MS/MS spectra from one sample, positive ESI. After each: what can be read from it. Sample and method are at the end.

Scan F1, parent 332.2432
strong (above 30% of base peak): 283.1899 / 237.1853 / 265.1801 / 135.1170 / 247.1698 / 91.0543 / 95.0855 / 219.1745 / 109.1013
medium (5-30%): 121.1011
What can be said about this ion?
Likely formula C17H30O5 ([M+NH4]+, ion C17H34NO5+). Confidence 0.98. RT = 9.1 min.
Peak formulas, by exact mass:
- 283.1899 = C16H27O4+ (CH7NO lost)
- 265.1801 = C16H25O3+ (CH9NO2 lost)
- 247.1698 = C16H23O2+ (CH11NO3 lost)
- 237.1853 = C15H25O2+ (C2H9NO3 lost)
- 219.1745 = C15H23O+
- 135.1170 = C10H15+
- 121.1011 = C9H13+
- 109.1013 = C8H13+
- 95.0855 = C7H11+
- 91.0543 = C7H7+

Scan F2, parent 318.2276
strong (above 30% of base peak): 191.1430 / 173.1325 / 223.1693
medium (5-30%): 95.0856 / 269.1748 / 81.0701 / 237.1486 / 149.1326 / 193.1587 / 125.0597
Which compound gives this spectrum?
Composition C16H32NO5+; not identified further. Confidence 1.00. RT = 9.1 min.
Peak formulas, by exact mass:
- 269.1748 = C15H25O4+ (CH7NO lost)
- 237.1486 = C14H21O3+ (C2H11NO2 lost)
- 223.1693 = C14H23O2+ (C2H9NO3 lost)
- 193.1587 = C13H21O+
- 191.1430 = C13H19O+
- 173.1325 = C13H17+
- 149.1326 = C11H17+
- 125.0597 = C7H9O2+
- 95.0856 = C7H11+
- 81.0701 = C6H9+

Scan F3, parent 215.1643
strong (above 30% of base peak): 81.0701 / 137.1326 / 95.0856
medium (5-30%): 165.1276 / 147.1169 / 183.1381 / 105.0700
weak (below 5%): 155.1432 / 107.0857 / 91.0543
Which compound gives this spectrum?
Likely formula C12H22O3 ([M+H]+, ion C12H23O3+). Confidence 0.97. RT = 9.2 min.
Peak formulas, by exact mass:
- 183.1381 = C11H19O2+ (CH4O lost)
- 165.1276 = C11H17O+ (CH6O2 lost)
- 155.1432 = C10H19O+ (C2H4O2 lost)
- 147.1169 = C11H15+ (CH8O3 lost)
- 137.1326 = C10H17+ (C2H6O3 lost)
- 105.0700 = C8H9+
- 95.0856 = C7H11+
- 81.0701 = C6H9+

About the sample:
MS platform: Q Exactive
Study design: Dissolved organic matter samples were analysed by LC-MS/MS as part of an inter-laboratory comparison. Sample types appear to be A, M and mixtures of A with M at different proportions, with triplicate runs.
Preparation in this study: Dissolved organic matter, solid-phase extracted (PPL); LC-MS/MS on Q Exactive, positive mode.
Method: Q Exactive, positive mode, MS2
Material: dissolved organic matter
Title: DOM Interlab-LCMS Lab1
Repository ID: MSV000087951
